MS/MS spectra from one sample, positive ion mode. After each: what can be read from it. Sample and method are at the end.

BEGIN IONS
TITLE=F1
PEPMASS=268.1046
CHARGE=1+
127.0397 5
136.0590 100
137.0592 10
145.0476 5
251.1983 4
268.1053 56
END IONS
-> Ion C10H14N5O4+, likely [M+H]+ of C10H13N5O4; structure open. Likely class: Purine nucleosides. Estimated probability 0.90. RT 25 s.
Peak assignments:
127.0397 C6H7O3+
136.0590 C4H10NO4+
268.1053 C10H14N5O4+ precursor
Ranked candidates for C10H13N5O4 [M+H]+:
0.11 Adenosine, Nc1ncnc2c1ncn2C1OC(CO)C(O)C1O
0.89 none of these

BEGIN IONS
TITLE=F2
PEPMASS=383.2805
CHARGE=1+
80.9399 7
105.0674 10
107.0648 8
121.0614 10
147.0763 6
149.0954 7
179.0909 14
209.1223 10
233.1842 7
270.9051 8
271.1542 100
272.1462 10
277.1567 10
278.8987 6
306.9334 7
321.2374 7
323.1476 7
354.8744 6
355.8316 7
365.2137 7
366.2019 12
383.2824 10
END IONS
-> Composition C22H39O5+; not identified further. Another ion of the same compound would help confirm this. Estimated probability 0.96. RT 547 s.
Peak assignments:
149.0954 C10H13O+
179.0909 C7H15O5+
271.1542 C14H23O5+

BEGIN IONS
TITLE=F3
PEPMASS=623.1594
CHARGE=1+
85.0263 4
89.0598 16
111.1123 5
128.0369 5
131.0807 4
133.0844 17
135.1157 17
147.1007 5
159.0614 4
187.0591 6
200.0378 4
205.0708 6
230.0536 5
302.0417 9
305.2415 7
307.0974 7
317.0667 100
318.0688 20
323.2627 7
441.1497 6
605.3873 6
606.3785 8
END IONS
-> Composition C28H31O16+; not identified further. Estimated probability 0.92. RT 175 s.
Peak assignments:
89.0598 C4H9O2+
133.0844 C6H13O3+
135.1157 C10H15+
147.1007 C7H15O3+
187.0591 C8H11O5+
205.0708 C8H13O6+
307.0974 C19H15O4+
317.0667 C16H13O7+
441.1497 C24H25O8+

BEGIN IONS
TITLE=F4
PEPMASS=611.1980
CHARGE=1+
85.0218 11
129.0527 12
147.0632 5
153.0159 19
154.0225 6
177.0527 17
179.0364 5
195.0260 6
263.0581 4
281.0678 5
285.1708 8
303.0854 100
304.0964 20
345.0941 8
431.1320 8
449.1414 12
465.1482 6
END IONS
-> C28H34O15, [M+H]+: Neohesperidin or an isomer (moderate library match). c1(OC)ccc(C2CC(=O)c3c(O)cc(OC4OC(CO)C(O)C(O)C4OC4OC(C)C(O)C(O)C4O)cc3O2)cc1O Alternative with the same formula: 7-[(2-O-alpha-L-Rhamnopyranosyl-beta-D-glucopyranosyl)oxy]-4',5-dihydroxy-3'-methoxyflavanone (COc1cc(C2CC(=O)c3c(O)cc(OC4OC(CO)C(O)C(O)C4OC4OC(C)C(O)C(O)C4O)cc3O2)ccc1O). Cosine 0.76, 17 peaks. RT 131 s.
Peak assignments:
129.0527 C6H9O3+
177.0527 C10H9O3+
263.0581 C6H15O11+
303.0854 C16H15O6+
345.0941 C18H17O7+
431.1320 C22H23O9+

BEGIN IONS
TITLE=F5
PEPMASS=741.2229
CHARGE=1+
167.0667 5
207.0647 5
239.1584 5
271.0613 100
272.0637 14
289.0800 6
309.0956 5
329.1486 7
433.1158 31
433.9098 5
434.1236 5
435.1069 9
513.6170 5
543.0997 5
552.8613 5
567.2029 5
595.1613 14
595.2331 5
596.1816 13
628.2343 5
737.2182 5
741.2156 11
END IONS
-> Ion C33H41O19+, likely [M+H]+ of C33H40O19; structure open. Estimated probability 0.96. RT 118 s.
Peak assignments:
207.0647 C11H11O4+
271.0613 C15H11O5+
309.0956 C15H17O7+
433.1158 C14H25O15+
543.0997 C22H23O16+
567.2029 C27H35O13+
595.1613 C27H31O15+
595.2331 C29H39O13+
741.2156 C33H41O19+ precursor

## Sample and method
Organism: Citrus sinensis
MS platform: maXis 4G
Extract: ethanol (100%)
Material: leaf
Data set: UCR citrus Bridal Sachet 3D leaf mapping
